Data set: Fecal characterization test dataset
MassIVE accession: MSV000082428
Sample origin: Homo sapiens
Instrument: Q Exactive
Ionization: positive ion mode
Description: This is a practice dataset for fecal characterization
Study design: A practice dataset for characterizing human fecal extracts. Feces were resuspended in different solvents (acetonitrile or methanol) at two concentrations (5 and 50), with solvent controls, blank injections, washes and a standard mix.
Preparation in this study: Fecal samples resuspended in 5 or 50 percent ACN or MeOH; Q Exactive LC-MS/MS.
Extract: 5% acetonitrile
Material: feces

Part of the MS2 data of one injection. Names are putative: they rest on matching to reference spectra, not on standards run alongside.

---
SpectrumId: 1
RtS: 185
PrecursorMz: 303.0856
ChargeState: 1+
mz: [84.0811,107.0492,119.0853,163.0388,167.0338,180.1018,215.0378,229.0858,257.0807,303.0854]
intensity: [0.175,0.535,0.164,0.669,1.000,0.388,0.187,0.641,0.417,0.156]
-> C16H15O6+ fits the precursor and fragments; [M+H]+ of C16H14O6. Structure not assigned.
Peak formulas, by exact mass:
107.0492 C7H7O+
119.0853 C9H11+
163.0388 C9H7O3+
167.0338 C8H7O4+
229.0858 C14H13O3+ (C2H2O3 lost)
257.0807 C15H13O4+ (CH2O2 lost)
303.0854 C16H15O6+ precursor

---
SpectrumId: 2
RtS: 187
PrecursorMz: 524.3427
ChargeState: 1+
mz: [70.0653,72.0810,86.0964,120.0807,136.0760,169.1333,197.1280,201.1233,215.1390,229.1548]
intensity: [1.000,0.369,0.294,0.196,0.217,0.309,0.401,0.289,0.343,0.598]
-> Ion C26H46N5O6+, likely [M+H]+ of C26H45N5O6; structure open.
Peak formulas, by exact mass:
70.0653 C4H8N+
72.0810 C4H10N+
86.0964 C5H12N+
120.0807 C8H10N+
136.0760 C8H10NO+
169.1333 C9H17N2O+
197.1280 C10H17N2O2+
201.1233 C9H17N2O3+
215.1390 C10H19N2O3+
229.1548 C11H21N2O3+

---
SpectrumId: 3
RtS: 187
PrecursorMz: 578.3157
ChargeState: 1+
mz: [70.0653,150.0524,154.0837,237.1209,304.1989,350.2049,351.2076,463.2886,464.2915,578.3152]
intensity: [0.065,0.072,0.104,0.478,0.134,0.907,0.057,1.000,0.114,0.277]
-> Ion C26H45N5NaO8+, likely [M+Na]+ of C26H45N5O8; structure open.
Peak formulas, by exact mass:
70.0653 C4H8N+
150.0524 C6H9NNaO2+
154.0837 C6H13NNaO2+
237.1209 C10H18N2NaO3+
350.2049 C16H29N3NaO4+
463.2886 C22H40N4NaO5+
578.3152 C26H45N5NaO8+ precursor

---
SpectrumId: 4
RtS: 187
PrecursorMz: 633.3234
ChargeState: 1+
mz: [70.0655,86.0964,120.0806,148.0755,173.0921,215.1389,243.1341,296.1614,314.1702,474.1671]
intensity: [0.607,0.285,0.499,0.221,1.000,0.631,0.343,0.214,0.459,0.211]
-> Ion C30H45N6O9+, likely [M+H]+ of C30H44N6O9; structure open. Class: Polypeptides.
Peak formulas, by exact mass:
70.0655 C4H8N+
86.0964 C5H12N+
120.0806 C8H10N+
148.0755 C9H10NO+
173.0921 C7H13N2O3+
215.1389 C10H19N2O3+
243.1341 C11H19N2O4+
314.1702 C14H24N3O5+
Candidates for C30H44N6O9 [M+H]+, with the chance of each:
CC(C)CC(NC(=O)C(N)CCC(=O)O)C(=O)NC(C)C(=O)NC(Cc1ccccc1)C(=O)N1CCCC1C(=O)NCC(=O)O (in silico), p=0.17
something else, p=0.83

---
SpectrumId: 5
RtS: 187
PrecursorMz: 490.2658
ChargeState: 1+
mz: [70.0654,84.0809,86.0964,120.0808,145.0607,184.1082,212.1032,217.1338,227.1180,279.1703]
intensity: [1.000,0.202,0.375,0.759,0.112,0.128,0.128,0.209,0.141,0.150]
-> Ion C24H36N5O6+, likely [M+H]+ of C24H35N5O6; structure open.
Peak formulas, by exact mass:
70.0654 C4H8N+
84.0809 C5H10N+
86.0964 C5H12N+
120.0808 C8H10N+
145.0607 C5H9N2O3+
184.1082 C8H14N3O2+
212.1032 C9H14N3O3+
217.1338 C13H17N2O+
227.1180 C14H15N2O+
279.1703 C15H23N2O3+
Candidates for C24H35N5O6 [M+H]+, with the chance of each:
CC(C)CC(NC(=O)C(Cc1ccccc1)NC(=O)C1CCCN1C(=O)C(N)CC(N)=O)C(=O)O (in silico), p=0.08
CCC(C)C(NC(=O)C(Cc1ccccc1)NC(=O)C1CCCN1C(=O)C(N)CC(N)=O)C(=O)O (in silico), p=0.06
something else, p=0.86

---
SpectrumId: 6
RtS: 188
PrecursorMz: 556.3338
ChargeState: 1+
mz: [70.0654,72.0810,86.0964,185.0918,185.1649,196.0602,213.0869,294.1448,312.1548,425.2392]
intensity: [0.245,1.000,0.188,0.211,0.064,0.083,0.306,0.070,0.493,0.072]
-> Ion C26H46N5O8+, likely [M+H]+ of C26H45N5O8; structure open.
Peak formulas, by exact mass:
70.0654 C4H8N+
72.0810 C4H10N+
86.0964 C5H12N+
185.0918 C8H13N2O3+
185.1649 C10H21N2O+
196.0602 C9H10NO4+
213.0869 C9H13N2O4+
294.1448 C14H20N3O4+
312.1548 C14H22N3O5+
425.2392 C20H33N4O6+

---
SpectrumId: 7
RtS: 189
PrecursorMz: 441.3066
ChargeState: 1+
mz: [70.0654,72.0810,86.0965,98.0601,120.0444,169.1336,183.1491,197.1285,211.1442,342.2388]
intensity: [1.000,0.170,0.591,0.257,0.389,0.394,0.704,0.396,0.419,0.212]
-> Ion C22H41N4O5+, likely [M+H]+ of C22H40N4O5; structure open.
Peak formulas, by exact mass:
70.0654 C4H8N+
72.0810 C4H10N+
86.0965 C5H12N+
98.0601 C5H8NO+
120.0444 C7H6NO+
169.1336 C9H17N2O+
183.1491 C10H19N2O+
197.1285 C10H17N2O2+
211.1442 C11H19N2O2+
342.2388 C17H32N3O4+ (C5H9NO lost)

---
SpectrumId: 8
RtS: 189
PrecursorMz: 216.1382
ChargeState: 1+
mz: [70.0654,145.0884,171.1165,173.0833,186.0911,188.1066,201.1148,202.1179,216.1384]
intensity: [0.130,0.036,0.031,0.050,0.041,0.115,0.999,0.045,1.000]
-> Ion formula C14H18NO+; adduct and structure open.
Peak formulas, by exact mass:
70.0654 C4H8N+
186.0911 C12H12NO+ (C2H6 lost)
188.1066 C12H14NO+ (C2H4 lost)
201.1148 C13H15NO+•
216.1384 C14H18NO+ precursor

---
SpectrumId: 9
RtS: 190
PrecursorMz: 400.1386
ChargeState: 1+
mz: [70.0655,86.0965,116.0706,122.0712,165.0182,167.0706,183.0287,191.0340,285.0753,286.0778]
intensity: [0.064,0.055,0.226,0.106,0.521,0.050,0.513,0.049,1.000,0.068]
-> Ion C21H22NO7+, likely [M+H]+ of C21H21NO7; structure open. Class: Flavonoids.
Peak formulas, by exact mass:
70.0655 C4H8N+
86.0965 C5H12N+
116.0706 C5H10NO2+
165.0182 C8H5O4+
167.0706 C9H11O3+
183.0287 C8H7O5+
191.0340 C10H7O4+
285.0753 C16H13O5+
Candidates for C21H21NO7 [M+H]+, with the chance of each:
O=C1CC(c2ccc(O)cc2)Oc2cc(O)c(CN3CCCC3C(=O)O)c(O)c21 (in silico), p=0.15
something else, p=0.85

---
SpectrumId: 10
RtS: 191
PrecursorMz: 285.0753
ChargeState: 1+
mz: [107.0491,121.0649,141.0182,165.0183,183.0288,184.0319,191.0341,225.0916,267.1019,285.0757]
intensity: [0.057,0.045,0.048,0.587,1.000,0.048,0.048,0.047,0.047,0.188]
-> Ion formula C16H13O5+; adduct and structure open.
Peak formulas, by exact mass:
107.0491 C7H7O+
121.0649 C8H9O+
141.0182 C6H5O4+
165.0183 C8H5O4+
183.0288 C8H7O5+
191.0341 C10H7O4+ (C6H6O lost)
285.0757 C16H13O5+ precursor

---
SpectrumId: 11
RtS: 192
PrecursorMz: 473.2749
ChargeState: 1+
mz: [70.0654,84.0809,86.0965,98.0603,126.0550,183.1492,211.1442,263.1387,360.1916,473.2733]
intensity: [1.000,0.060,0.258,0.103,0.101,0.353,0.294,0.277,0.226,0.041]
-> Ion C25H37N4O5+, likely [M+H]+ of C25H36N4O5; structure open. Class: Polypeptides.
Peak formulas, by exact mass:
70.0654 C4H8N+
84.0809 C5H10N+
86.0965 C5H12N+
98.0603 C5H8NO+
126.0550 C6H8NO2+
183.1492 C10H19N2O+
211.1442 C11H19N2O2+
263.1387 C14H19N2O3+
360.1916 C19H26N3O4+
473.2733 C25H37N4O5+ precursor
Candidates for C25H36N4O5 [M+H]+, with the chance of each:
CCC(C)C(N)C(=O)N1CCCC1C(=O)N1CCCC1C(=O)NC(Cc1ccccc1)C(=O)O (in silico), p=0.12
CC(C)CC(N)C(=O)N1CCCC1C(=O)N1CCCC1C(=O)NC(Cc1ccccc1)C(=O)O (in silico), p=0.06
something else, p=0.82

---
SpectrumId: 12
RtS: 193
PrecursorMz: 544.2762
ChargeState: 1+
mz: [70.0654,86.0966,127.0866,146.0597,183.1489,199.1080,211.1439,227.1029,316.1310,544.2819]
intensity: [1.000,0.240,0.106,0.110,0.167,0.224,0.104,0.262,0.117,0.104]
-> Ion C27H38N5O7+, likely [M+H]+ of C27H37N5O7; structure open.
Peak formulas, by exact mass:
70.0654 C4H8N+
86.0966 C5H12N+
127.0866 C6H11N2O+
146.0597 C9H8NO+
183.1489 C10H19N2O+
199.1080 C9H15N2O3+
211.1439 C11H19N2O2+
227.1029 C10H15N2O4+
316.1310 C18H20O5+•
544.2819 C27H38N5O7+ precursor
Candidates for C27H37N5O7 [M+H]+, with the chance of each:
CC(C)CC(N)C(=O)N1CCCC1C(=O)NC(CCC(=O)O)C(=O)NC(Cc1c[nH]c2ccccc12)C(=O)O (in silico), p=0.09
CCC(C)C(N)C(=O)N1CCCC1C(=O)NC(CCC(=O)O)C(=O)NC(Cc1c[nH]c2ccccc12)C(=O)O (in silico), p=0.06
something else, p=0.85

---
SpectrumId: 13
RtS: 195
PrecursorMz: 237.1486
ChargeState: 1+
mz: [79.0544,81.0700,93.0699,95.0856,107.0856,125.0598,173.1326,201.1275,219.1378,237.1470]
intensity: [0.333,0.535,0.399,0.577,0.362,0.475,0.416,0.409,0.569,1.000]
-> Ion formula C14H21O3+; adduct and structure open.
Peak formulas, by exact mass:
79.0544 C6H7+
81.0700 C6H9+
93.0699 C7H9+
95.0856 C7H11+
107.0856 C8H11+
125.0598 C7H9O2+
173.1326 C13H17+ (CH2O2 + H2O lost)
201.1275 C14H17O+ (2 H2O lost)
219.1378 C14H19O2+ (H2O lost)
237.1470 C14H21O3+ precursor

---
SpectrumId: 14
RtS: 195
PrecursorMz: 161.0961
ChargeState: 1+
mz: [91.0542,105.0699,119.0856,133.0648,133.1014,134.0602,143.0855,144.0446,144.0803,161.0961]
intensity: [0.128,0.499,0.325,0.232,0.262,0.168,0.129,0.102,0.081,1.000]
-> Ion formula C11H13O+; adduct and structure open.
Peak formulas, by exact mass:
91.0542 C7H7+ (C4H6O lost)
105.0699 C8H9+ (C3H4O lost)
119.0856 C9H11+ (C2H2O lost)
133.0648 C9H9O+ (C2H4 lost)
133.1014 C10H13+ (CO lost)
143.0855 C11H11+ (H2O lost)
161.0961 C11H13O+ precursor

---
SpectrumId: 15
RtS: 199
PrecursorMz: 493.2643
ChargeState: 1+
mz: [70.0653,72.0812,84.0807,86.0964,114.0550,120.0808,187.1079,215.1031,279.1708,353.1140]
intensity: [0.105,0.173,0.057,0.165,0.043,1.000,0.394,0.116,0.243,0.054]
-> Ion C24H37N4O7+, likely [M+H]+ of C24H36N4O7; structure open.
Peak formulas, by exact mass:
70.0653 C4H8N+
72.0812 C4H10N+
84.0807 C5H10N+
86.0964 C5H12N+
114.0550 C5H8NO2+
120.0808 C8H10N+
187.1079 C8H15N2O3+
215.1031 C9H15N2O4+
279.1708 C15H23N2O3+

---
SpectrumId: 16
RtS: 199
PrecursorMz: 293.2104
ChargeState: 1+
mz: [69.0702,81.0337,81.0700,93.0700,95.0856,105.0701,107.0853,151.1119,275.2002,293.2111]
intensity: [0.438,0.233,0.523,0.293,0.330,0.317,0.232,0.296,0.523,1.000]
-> FA 18:2;O3, C18H32O5, [M+H-2H2O]+ (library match). Only the carbons, unsaturation and extra oxygens of the chain are known. Class: fatty acid.
Peak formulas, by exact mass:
69.0702 C5H9+
81.0700 C6H9+
93.0700 C7H9+
95.0856 C7H11+
105.0701 C8H9+
107.0853 C8H11+
151.1119 C10H15O+
275.2002 C18H27O2+ (H2O lost)
293.2111 C18H29O3+ precursor

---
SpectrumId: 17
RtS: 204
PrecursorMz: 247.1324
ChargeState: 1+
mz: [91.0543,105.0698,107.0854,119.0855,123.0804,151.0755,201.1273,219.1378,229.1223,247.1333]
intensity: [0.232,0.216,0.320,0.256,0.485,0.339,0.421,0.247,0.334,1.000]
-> Ion formula C15H19O3+; adduct and structure open.
Peak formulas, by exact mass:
91.0543 C7H7+
105.0698 C8H9+
107.0854 C8H11+
119.0855 C9H11+
123.0804 C8H11O+
151.0755 C9H11O2+ (C6H8O lost)
201.1273 C14H17O+ (CH2O2 lost)
219.1378 C14H19O2+ (CO lost)
229.1223 C15H17O2+ (H2O lost)
247.1333 C15H19O3+ precursor

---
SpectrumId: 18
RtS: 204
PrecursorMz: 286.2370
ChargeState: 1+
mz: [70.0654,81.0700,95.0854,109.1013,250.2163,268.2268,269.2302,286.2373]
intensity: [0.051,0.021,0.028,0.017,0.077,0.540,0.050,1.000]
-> Ion C16H32NO3+, likely [M+H]+ of C16H31NO3; structure open.
Peak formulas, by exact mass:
70.0654 C4H8N+
95.0854 C7H11+
250.2163 C16H28NO+ (2 H2O lost)
268.2268 C16H30NO2+ (H2O lost)
286.2373 C16H32NO3+ precursor
Candidates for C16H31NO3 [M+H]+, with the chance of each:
CC1NC(CCCCCCCCCC(=O)O)CCC1O (in silico), p=0.14
something else, p=0.86

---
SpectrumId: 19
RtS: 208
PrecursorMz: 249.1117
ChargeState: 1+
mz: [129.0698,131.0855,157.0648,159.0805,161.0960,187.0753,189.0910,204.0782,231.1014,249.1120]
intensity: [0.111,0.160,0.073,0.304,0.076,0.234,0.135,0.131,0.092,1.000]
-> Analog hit: 1-[3-hydroxy-2-(2-hydroxypropan-2-yl)-2,3-dihydro-1-benzofuran-5-yl]ethanone | CC(=O)c1ccc2c(c1)C(O)C(C(C)(C)O)O2 | [M+H-H2O]+ | delta +30.0106 | +CH2O. Ion formula C14H17O4+. The link is tentative.
Peak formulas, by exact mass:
129.0698 C10H9+
131.0855 C10H11+
157.0648 C11H9O+ (C3H8O3 lost)
159.0805 C11H11O+ (C3H6O3 lost)
161.0960 C11H13O+ (C3H4O3 lost)
187.0753 C12H11O2+ (C2H6O2 lost)
189.0910 C12H13O2+ (C2H4O2 lost)
204.0782 C12H12O3+•
231.1014 C14H15O3+ (H2O lost)
249.1120 C14H17O4+ precursor

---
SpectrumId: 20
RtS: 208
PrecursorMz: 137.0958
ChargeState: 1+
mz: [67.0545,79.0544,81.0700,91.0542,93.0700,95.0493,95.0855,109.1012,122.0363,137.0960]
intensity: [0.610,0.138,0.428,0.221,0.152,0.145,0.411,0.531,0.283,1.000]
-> Ion formula C9H13O+; adduct and structure open.
Peak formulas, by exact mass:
67.0545 C5H7+ (C4H6O lost)
79.0544 C6H7+ (C3H6O lost)
81.0700 C6H9+ (C3H4O lost)
91.0542 C7H7+ (C2H6O lost)
93.0700 C7H9+ (C2H4O lost)
95.0493 C6H7O+ (C3H6 lost)
95.0855 C7H11+ (C2H2O lost)
109.1012 C8H13+ (CO lost)
137.0960 C9H13O+ precursor

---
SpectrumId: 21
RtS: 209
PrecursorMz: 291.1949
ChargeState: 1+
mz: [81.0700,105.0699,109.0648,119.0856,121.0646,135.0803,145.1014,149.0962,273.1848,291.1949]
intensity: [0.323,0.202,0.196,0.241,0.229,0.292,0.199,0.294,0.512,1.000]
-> Ion formula C18H27O3+; adduct and structure open.
Peak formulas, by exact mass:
81.0700 C6H9+
105.0699 C8H9+
109.0648 C7H9O+
119.0856 C9H11+
121.0646 C8H9O+
135.0803 C9H11O+
145.1014 C11H13+
149.0962 C10H13O+
273.1848 C18H25O2+ (H2O lost)
291.1949 C18H27O3+ precursor

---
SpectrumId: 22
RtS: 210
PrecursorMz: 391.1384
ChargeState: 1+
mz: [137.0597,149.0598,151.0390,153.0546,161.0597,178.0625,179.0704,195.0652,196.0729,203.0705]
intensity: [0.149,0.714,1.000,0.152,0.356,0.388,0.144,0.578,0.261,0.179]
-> Ion formula C20H23O8+; adduct and structure open.
Peak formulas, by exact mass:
137.0597 C8H9O2+
149.0598 C9H9O2+
151.0390 C8H7O3+
153.0546 C8H9O3+
161.0597 C10H9O2+
178.0625 C10H10O3+•
179.0704 C10H11O3+
195.0652 C10H11O4+
196.0729 C10H12O4+•
203.0705 C12H11O3+

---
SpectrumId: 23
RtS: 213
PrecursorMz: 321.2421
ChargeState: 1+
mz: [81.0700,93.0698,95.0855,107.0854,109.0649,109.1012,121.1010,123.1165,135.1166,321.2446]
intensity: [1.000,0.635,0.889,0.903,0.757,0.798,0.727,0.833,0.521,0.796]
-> [M+H]+ of C20H32O3. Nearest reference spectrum 5-(1,2,4a,5-tetramethyl-7-oxo-3,4,8,8a-tetrahydro-2H-naphthalen-1-yl)-3-methylpentanoic acid, CC1=CC(=O)CC2C1(C)CCC(C)C2(C)CCC(C)CC(=O)O; the fit is partial, so an isomer is as likely. Belongs to Lipids and lipid-like molecules / Prenol lipids.
Peak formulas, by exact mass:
81.0700 C6H9+
93.0698 C7H9+
95.0855 C7H11+
107.0854 C8H11+
109.0649 C7H9O+
109.1012 C8H13+
121.1010 C9H13+
123.1165 C9H15+
135.1166 C10H15+
321.2446 C20H33O3+ precursor

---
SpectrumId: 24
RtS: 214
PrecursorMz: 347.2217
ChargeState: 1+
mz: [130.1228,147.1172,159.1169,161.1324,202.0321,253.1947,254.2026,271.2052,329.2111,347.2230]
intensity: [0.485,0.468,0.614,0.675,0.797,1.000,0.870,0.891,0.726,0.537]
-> Ion formula C21H31O4+; adduct and structure open. Class: Steroids and steroid derivatives.
Peak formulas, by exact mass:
147.1172 C11H15+
159.1169 C12H15+
161.1324 C12H17+
253.1947 C19H25+ (C2H6O4 lost)
254.2026 C19H26+•
271.2052 C19H27O+ (C2H4O3 lost)
329.2111 C21H29O3+ (H2O lost)
347.2230 C21H31O4+ precursor

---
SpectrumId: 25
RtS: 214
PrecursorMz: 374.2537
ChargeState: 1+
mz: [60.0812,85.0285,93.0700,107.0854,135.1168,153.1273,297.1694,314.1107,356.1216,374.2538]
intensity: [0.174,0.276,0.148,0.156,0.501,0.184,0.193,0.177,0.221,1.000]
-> Level 3: CAR 12:1;O2 | C19H35NO6 | [M+H]+.
Peak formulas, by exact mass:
60.0812 C3H10N+
85.0285 C4H5O2+
93.0700 C7H9+
107.0854 C8H11+
135.1168 C10H15+
153.1273 C10H17O+
297.1694 C16H25O5+ (C3H11NO lost)
374.2538 C19H36NO6+ precursor

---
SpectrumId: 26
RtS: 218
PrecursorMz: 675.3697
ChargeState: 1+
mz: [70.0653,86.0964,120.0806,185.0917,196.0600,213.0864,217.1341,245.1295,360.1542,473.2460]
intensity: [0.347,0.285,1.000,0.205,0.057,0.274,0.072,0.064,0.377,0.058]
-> Ion C33H51N6O9+, likely [M+H]+ of C33H50N6O9; structure open.
Peak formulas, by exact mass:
70.0653 C4H8N+
86.0964 C5H12N+
120.0806 C8H10N+
185.0917 C8H13N2O3+
196.0600 C9H10NO4+
213.0864 C9H13N2O4+
217.1341 C13H17N2O+
360.1542 C18H22N3O5+

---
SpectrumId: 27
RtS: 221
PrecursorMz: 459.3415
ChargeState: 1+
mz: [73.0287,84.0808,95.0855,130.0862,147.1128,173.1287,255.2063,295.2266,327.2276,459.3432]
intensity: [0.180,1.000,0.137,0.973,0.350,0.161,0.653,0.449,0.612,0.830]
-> Ion C24H47N2O6+, likely [M+H]+ of C24H46N2O6; structure open. Class: Carboxylic acids and derivatives.
Peak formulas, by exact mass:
73.0287 C3H5O2+
84.0808 C5H10N+
95.0855 C7H11+
130.0862 C6H12NO2+
147.1128 C6H15N2O2+
173.1287 C8H17N2O2+
255.2063 C14H27N2O2+
295.2266 C18H31O3+
327.2276 C17H31N2O4+
459.3432 C24H47N2O6+ precursor

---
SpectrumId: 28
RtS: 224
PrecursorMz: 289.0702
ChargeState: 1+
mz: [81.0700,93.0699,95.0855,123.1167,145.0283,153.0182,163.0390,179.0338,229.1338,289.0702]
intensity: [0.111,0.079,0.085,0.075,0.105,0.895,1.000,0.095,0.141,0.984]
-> Ion C15H13O6+, likely [M+H]+ of C15H12O6; structure open.
Peak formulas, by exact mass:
93.0699 C7H9+
145.0283 C9H5O2+
153.0182 C7H5O4+
163.0390 C9H7O3+
179.0338 C9H7O4+
289.0702 C15H13O6+ precursor
Candidates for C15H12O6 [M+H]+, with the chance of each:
Eriodictyol, O=C1CC(c2ccc(O)c(O)c2)Oc2cc(O)cc(O)c21, p=0.31
2',3,4,4',6'-pentahydroxychalcone, O=C(C=Cc1ccc(O)c(O)c1)c1c(O)cc(O)cc1O, p=0.13
something else, p=0.56

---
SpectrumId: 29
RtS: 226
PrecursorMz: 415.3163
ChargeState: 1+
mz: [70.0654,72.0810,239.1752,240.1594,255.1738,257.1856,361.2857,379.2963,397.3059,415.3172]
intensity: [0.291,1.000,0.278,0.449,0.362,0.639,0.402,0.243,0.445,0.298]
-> Ion C22H43N2O5+, likely [M+H]+ of C22H42N2O5; structure open.
Peak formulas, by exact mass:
70.0654 C4H8N+
72.0810 C4H10N+
239.1752 C13H23N2O2+
240.1594 C13H22NO3+
257.1856 C13H25N2O3+
361.2857 C22H37N2O2+ (3 H2O lost)
379.2963 C22H39N2O3+ (2 H2O lost)
397.3059 C22H41N2O4+ (H2O lost)
415.3172 C22H43N2O5+ precursor

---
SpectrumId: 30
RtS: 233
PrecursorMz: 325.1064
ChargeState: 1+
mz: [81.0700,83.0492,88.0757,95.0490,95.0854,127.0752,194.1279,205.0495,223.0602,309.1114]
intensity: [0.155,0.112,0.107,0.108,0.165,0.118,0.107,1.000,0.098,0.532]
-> Ion formula C19H17O5+; adduct and structure open.
Peak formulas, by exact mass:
81.0700 C6H9+
83.0492 C5H7O+
95.0490 C6H7O+
95.0854 C7H11+
127.0752 C7H11O2+
205.0495 C11H9O4+
223.0602 C11H11O5+
